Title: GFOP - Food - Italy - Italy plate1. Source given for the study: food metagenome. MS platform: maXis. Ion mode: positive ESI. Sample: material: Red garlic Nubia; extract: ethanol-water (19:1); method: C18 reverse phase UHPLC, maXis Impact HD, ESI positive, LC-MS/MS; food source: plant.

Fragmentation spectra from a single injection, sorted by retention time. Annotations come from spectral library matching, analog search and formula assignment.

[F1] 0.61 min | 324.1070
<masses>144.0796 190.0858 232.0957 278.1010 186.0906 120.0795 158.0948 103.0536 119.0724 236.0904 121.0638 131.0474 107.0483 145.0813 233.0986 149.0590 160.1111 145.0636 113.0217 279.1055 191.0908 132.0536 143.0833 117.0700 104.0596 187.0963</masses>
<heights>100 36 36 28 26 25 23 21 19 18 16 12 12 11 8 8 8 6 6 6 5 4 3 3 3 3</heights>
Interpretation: Likely formula C15H17NO7 ([M+H]+, ion C15H18NO7+). Likely class: Carboxylic acids and derivatives.
Annotated peaks: 103.0536 C8H7+ | 107.0483 C7H7O+ | 119.0724 C8H9N+• | 120.0795 C8H10N+ | 121.0638 C8H9O+ | 144.0796 C10H10N+ | 145.0636 C10H9O+ | 149.0590 C9H9O2+ | 158.0948 C11H12N+ | 160.1111 C11H14N+ | 186.0906 C12H12NO+ | 190.0858 C11H12NO2+ | 232.0957 C13H14NO3+ loss of C2H4O4 | 236.0904 C12H14NO4+ loss of C3H4O3 | 278.1010 C14H16NO5+ loss of CH2O2

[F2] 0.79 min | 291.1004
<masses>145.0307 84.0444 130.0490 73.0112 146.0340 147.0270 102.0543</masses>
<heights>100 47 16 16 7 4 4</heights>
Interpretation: Putatively Glutamyl-S-allylcysteine (C11H18N2O5S, [M+H]+): C=CCSCC(NC(=O)CCC(N)C(=O)O)C(=O)O. Compound class: Organic acids and derivatives / Carboxylic acids and derivatives.
Annotated peaks: 73.0112 C3H5S+ | 84.0444 C4H6NO+ | 130.0490 C5H8NO3+ | 145.0307 C6H9O2S+

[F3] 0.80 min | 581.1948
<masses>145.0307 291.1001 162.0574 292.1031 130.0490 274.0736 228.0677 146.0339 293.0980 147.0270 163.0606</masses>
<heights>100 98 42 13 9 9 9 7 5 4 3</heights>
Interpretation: Composition C22H37N4O10S2+; not identified further. Likely class: Carboxylic acids and derivatives.
Annotated peaks: 130.0490 C5H8NO3+ | 145.0307 C6H9O2S+ | 162.0574 C6H12NO2S+ | 228.0677 C10H14NO3S+ | 274.0736 C11H16NO5S+

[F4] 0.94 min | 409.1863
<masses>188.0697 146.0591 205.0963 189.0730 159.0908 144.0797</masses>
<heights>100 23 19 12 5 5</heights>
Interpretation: Composition C22H25N4O4+; not identified further. Likely class: Indoles and derivatives.
Possible structures for C11H12N2O2 [2M+H]+ (probability): Tryptophan, NC(Cc1c[nH]c2ccccc12)C(=O)O (0.30) | other (0.70)
Annotated peaks: 144.0797 C10H10N+ | 146.0591 C9H8NO+ | 159.0908 C10H11N2+ | 188.0697 C11H10NO2+ | 205.0963 C11H13N2O2+

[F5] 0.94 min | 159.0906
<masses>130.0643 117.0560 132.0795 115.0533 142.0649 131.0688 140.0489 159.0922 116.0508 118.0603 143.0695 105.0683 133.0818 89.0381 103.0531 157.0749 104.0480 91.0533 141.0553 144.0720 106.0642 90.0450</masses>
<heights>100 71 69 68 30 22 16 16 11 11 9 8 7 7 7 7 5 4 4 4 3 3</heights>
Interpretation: Composition C10H11N2+; not identified further. Likely class: Indoles and derivatives.
Annotated peaks: 89.0381 C7H5+ loss of C3H6N2 | 91.0533 C7H7+ loss of C3H4N2 | 103.0531 C8H7+ loss of C2H4N2 | 104.0480 C7H6N+ loss of C3H5N | 115.0533 C9H7+ loss of CH4N2 | 117.0560 C8H7N+• | 130.0643 C9H8N+ loss of CH3N | 132.0795 C9H10N+ loss of HCN | 142.0649 C10H8N+ loss of NH3 | 159.0922 C10H11N2+ (precursor)

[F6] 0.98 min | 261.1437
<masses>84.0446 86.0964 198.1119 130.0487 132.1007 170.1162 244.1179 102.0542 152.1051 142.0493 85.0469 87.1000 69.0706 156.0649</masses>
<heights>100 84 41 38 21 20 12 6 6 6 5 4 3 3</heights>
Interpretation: Neutral formula C11H20N2O5 ([M+H]+); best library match gamma-Glutamylleucine, SMILES O=C(CCC(N)C(=O)O)NC(CC(C)C)C(=O)O. Regioisomers cannot be ruled out by MS2. Belongs to Organic acids and derivatives > Carboxylic acids and derivatives.
Annotated peaks: 84.0446 C4H6NO+ | 86.0964 C5H12N+ | 130.0487 C5H8NO3+ | 132.1007 C6H14NO2+ | 142.0493 C6H8NO3+ | 170.1162 C9H16NO2+ loss of C2H5NO3 | 198.1119 C10H16NO3+ loss of CH5NO2

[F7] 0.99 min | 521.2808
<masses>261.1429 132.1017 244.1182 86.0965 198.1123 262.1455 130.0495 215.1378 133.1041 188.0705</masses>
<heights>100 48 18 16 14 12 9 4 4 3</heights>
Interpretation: Composition C22H41N4O10+; not identified further. Likely class: Carboxylic acids and derivatives.
Annotated peaks: 86.0965 C5H12N+ | 130.0495 C5H8NO3+ | 132.1017 C6H14NO2+ | 198.1123 C10H16NO3+ | 215.1378 C10H19N2O3+ | 244.1182 C14H16N2O2+• | 261.1429 C11H21N2O5+

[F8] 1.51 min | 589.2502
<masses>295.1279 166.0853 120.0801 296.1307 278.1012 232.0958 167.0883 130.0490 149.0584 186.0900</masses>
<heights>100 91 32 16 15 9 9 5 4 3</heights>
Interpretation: Composition C28H37N4O10+; not identified further. Likely class: Carboxylic acids and derivatives.
Annotated peaks: 120.0801 C8H10N+ | 130.0490 C5H8NO3+ | 166.0853 C9H12NO2+ | 232.0958 C13H14NO3+ | 278.1012 C14H16NO5+ | 295.1279 C14H19N2O5+

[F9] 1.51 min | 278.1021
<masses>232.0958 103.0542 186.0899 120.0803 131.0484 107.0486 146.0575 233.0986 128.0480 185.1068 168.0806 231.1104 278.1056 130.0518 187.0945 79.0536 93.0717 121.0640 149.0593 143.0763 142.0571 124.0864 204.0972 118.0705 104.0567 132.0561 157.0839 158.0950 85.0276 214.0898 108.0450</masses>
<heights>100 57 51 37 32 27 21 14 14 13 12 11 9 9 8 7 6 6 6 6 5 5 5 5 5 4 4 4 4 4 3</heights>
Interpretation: Composition C14H16NO5+; not identified further. Likely class: Carboxylic acids and derivatives.
Annotated peaks: 79.0536 C6H7+ | 103.0542 C8H7+ | 107.0486 C7H7O+ | 120.0803 C8H10N+ | 121.0640 C8H9O+ | 128.0480 C9H6N+ | 131.0484 C9H7O+ | 149.0593 C9H9O2+ | 168.0806 C12H10N+ | 186.0899 C12H12NO+ loss of C2H4O4 | 232.0958 C13H14NO3+ loss of CH2O2

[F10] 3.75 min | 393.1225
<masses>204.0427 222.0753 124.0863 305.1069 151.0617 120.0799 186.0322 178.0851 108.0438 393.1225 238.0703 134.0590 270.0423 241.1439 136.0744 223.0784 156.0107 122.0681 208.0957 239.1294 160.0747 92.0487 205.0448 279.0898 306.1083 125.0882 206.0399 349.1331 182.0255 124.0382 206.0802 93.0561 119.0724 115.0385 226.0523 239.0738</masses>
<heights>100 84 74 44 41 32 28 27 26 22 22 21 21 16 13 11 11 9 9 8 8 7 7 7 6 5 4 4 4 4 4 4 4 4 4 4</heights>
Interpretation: Likely formula C17H20N4O5S ([M+H]+, ion C17H21N4O5S+). Likely class: Benzene and substituted derivatives.
Annotated peaks: 92.0487 C6H6N+ | 108.0438 C6H6NO+ | 120.0799 C8H10N+ | 124.0382 C6H6NO2+ | 124.0863 C6H10N3+ | 134.0590 C8H8NO+ | 136.0744 C8H10NO+ | 151.0617 C8H9NO2+• | 156.0107 C6H6NO2S+ | 160.0747 C10H10NO+ | 178.0851 C10H12NO2+ | 182.0255 C8H8NO2S+ | 206.0802 C11H12NO3+ | 208.0957 C11H14NO3+ | 222.0753 C11H12NO4+ | 238.0703 C11H12NO5+ | 241.1439 C14H17N4+ | 270.0423 C11H12NO5S+ | 279.0898 C12H15N4O2S+ | 349.1331 C16H21N4O3S+ loss of CO2 | 393.1225 C17H21N4O5S+ (precursor)

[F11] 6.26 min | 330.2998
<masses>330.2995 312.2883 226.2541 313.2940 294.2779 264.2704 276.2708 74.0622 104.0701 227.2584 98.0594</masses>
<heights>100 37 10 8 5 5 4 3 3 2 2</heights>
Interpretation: Composition C19H40NO3+; not identified further.
Possible structures for C19H39NO3 [M+H]+ (probability): Penaresidin B, CC(C)CC(O)CCCCCCCCCCC1NC(CO)C1O (0.05) | Penaresidin A, CCC(C)C(O)CCCCCCCCCCC1NC(CO)C1O (0.05) | other (0.90)
Annotated peaks: 98.0594 C5H8NO+ | 104.0701 C4H10NO2+ | 294.2779 C19H36NO+ loss of 2 H2O | 312.2883 C19H38NO2+ loss of H2O | 330.2995 C19H40NO3+ (precursor)

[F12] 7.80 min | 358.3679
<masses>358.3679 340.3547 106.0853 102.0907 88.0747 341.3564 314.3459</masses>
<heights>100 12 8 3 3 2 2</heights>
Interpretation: Composition C22H48NO2+; not identified further.
Annotated peaks: 340.3547 C22H46NO+ loss of H2O | 358.3679 C22H48NO2+ (precursor)
